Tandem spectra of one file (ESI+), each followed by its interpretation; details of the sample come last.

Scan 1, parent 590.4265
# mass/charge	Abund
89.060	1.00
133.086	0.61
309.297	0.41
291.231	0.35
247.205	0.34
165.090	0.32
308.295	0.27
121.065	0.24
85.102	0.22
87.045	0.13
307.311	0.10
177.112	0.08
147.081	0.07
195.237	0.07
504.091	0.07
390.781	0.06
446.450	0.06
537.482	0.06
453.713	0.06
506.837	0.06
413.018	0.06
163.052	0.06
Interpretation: Likely formula C31H56O9 ([M+NH4]+, ion C31H60NO9+). Class: Phenol ethers. tR 36.0 min.
Structure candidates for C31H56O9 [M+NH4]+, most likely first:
- CCCCCCCCCc1ccc(OCCOCCOCCOCCOCCOCCOCCOCCO)cc1: 51%
- not listed: 49%
Peak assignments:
- 147.081 = C10H11O+
- 121.065 = C8H9O+
- 87.045 = C4H7O2+
- 85.102 = C6H13+

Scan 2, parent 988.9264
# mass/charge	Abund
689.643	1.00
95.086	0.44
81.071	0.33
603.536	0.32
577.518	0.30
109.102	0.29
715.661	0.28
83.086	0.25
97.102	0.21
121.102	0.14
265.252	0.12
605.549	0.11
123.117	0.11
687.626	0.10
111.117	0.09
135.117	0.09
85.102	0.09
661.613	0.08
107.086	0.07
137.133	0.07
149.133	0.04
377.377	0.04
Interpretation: Level 3: TG 60:2 | C63H118O6 | [M+NH4]+. Only the total of carbons and double bonds is known. tR 35.9 min.
Peak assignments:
- 715.661 = C47H87O4+
- 603.536 = C39H71O4+
- 149.133 = C11H17+
- 137.133 = C10H17+
- 135.117 = C10H15+
- 123.117 = C9H15+
- 121.102 = C9H13+
- 111.117 = C8H15+
- 109.102 = C8H13+
- 107.086 = C8H11+
- 97.102 = C7H13+
- 95.086 = C7H11+
- 85.102 = C6H13+
- 83.086 = C6H11+
- 81.071 = C6H9+

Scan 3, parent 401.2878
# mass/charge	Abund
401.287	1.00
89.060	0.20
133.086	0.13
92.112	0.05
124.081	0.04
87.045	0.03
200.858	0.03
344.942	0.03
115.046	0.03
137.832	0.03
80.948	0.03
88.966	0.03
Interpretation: Likely formula C20H42O6 ([M+Na]+, ion C20H42NaO6+). Another ion of the same compound would help confirm this. tR 43.4 min.
Peak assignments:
- 401.287 = C20H42NaO6+ (precursor)
- 133.086 = C6H13O3+
- 89.060 = C4H9O2+
- 87.045 = C4H7O2+

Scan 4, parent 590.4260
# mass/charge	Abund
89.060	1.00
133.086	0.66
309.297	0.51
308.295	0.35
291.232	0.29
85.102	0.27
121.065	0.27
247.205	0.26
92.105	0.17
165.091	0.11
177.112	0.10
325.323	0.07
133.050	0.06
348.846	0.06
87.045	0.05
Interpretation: Likely formula C31H56O9 ([M+NH4]+, ion C31H60NO9+). Class: Phenol ethers. tR 37.1 min.
Structure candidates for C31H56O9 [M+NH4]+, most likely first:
- CCCCCCCCCc1ccc(OCCOCCOCCOCCOCCOCCOCCOCCO)cc1: 52%
- not listed: 48%
Peak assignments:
- 165.091 = C10H13O2+
- 133.050 = C5H9O4+
- 121.065 = C8H9O+
- 87.045 = C4H7O2+
- 85.102 = C6H13+

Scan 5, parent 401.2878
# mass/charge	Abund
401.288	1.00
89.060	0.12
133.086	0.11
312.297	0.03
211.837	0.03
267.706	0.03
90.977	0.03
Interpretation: Likely formula C20H42O6 ([M+Na]+, ion C20H42NaO6+). Another ion of the same compound would help confirm this. tR 45.7 min.
Peak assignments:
- 401.288 = C20H42NaO6+ (precursor)
- 133.086 = C6H13O3+
- 89.060 = C4H9O2+

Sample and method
Species: Homo sapiens
Acquired on: Exactive (Thermo Scientific)
Sample metadata: extract: chloroform/methanol; material: hepatoma cells; strain: HepG2; treatment: untreated control
Dataset: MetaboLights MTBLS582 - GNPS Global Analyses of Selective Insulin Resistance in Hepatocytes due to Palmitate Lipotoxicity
Keywords: Homo sapiens
Repository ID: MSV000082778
